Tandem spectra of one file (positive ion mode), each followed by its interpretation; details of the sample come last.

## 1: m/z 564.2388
strong (>30%): 204.086 [C8H14NO5+] 186.076 [C8H12NO4+] 126.055 [C6H8NO2+]
medium (5-30%): 138.055 [C7H8NO2+] 144.065 [C6H10NO3+] 199.107 [C9H15N2O3+] 168.065 [C8H10NO3+] 366.138 [C14H24NO10+] 60.045 [C2H6NO+] 402.186 [C17H28N3O8+]
Annotation: Likely formula C23H37N3O13 ([M+H]+, ion C23H38N3O13+). Class: Organooxygen compounds. Retention time: 7.2 min.

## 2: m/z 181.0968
strong (>30%): 153.102 [C8H13N2O+] 181.097 [C9H13N2O2+ precursor] 70.065 [C4H8N+] 125.071 [C6H9N2O+]
medium (5-30%): 84.044 [C4H6NO+] 135.081
weak (<5%): 97.076 [C5H9N2+] 56.050 [C3H6N+] 114.055 121.065
Annotation: The ion is C9H13N2O2+. Retention time: 7.2 min.

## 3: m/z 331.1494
strong (>30%): 331.150 [C14H23N2O7+ precursor]
medium (5-30%): 199.108 [C9H15N2O3+] 138.091 [C8H12NO+] 123.055 [C6H7N2O+] 314.123 [C14H20NO7+] 267.134 [C13H19N2O4+] 182.081 [C9H12NO3+] 313.139 [C14H21N2O6+] 242.048 181.097 [C9H13N2O2+]
Annotation: Likely formula C14H22N2O7 ([M+H]+, ion C14H23N2O7+). Retention time: 7.2 min.

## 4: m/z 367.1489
strong (>30%): 230.081 [C13H12NO3+] 247.107 [C13H15N2O3+] 229.097 [C13H13N2O2+] 367.149 [C17H23N2O7+ precursor] 332.112 [C17H18NO6+] 144.081 [C10H10N+]
medium (5-30%): 188.070 [C11H10NO2+] 202.086 [C12H12NO2+] 350.122 [C17H20NO7+] 258.112 [C15H16NO3+]
Annotation: The ion is C17H23N2O7+. Retention time: 7.2 min.

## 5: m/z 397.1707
strong (>30%): 70.065 [C4H8N+] 229.118 [C10H17N2O4+]
medium (5-30%): 266.113 [C12H16N3O4+] 132.065 [C5H10NO3+]
weak (<5%): 183.076 165.102 238.118 333.154 169.061
Annotation: Likely formula C17H24N4O7 ([M+H]+, ion C17H25N4O7+). Retention time: 7.3 min.
Structure candidates for C17H24N4O7 [M+H]+, most likely first: O=C1CCC(C(=O)NCC(=O)N2CCCC2C(=O)N2CC(O)CC2C(=O)O)N1 (in silico): 17%; other: 83%

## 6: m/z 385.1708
strong (>30%): 213.123 [C10H17N2O3+] 70.065 [C4H8N+]
medium (5-30%): 224.103 [C10H14N3O3+] 116.070 [C5H10NO2+] 270.108 [C11H16N3O5+] 367.336 136.062 252.098 [C11H14N3O4+] 137.065 173.056 [C6H9N2O4+]
Annotation: Likely formula C16H24N4O7 ([M+H]+, ion C16H25N4O7+). Retention time: 7.3 min.
Structure candidates for C16H24N4O7 [M+H]+, most likely first: NC(CC(=O)O)C(=O)NCC(=O)N1CCCC1C(=O)N1CCCC1C(=O)O (in silico): 19%; other: 81%

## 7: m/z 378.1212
strong (>30%): 378.120 [C15H24NO8S+ precursor] 342.100 [C15H20NO6S+] 190.017 [C6H8NO4S+]
medium (5-30%): 360.110 [C15H22NO7S+] 180.032 [C5H10NO4S+] 172.006 [C6H6NO3S+] 181.086 [C10H13O3+] 135.080 [C9H11O+] 314.106 [C14H20NO5S+] 93.070 [C7H9+]
Annotation: The ion is best explained as C15H24NO8S+. Retention time: 7.3 min.

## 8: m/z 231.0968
strong (>30%): 185.092 [C8H13N2O3+] 157.097 [C7H13N2O2+]
medium (5-30%): 231.097 [C9H15N2O5+ precursor] 203.102 [C8H15N2O4+] 72.081 [C4H10N+] 167.081 [C8H11N2O2+] 157.077 158.081 [C7H12NO3+]
weak (<5%): 139.086 [C7H11N2O+] 203.081
Annotation: Likely formula C9H14N2O5 ([M+H]+, ion C9H15N2O5+). Retention time: 7.2 min.

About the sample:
Species: Homo sapiens
Preparation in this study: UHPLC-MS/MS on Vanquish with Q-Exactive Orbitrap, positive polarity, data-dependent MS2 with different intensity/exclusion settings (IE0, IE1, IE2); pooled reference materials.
Material: meconium
Method: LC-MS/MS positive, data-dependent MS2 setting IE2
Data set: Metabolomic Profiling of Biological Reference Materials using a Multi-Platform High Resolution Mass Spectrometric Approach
Keywords: Metabolomics, Biofluid
Repository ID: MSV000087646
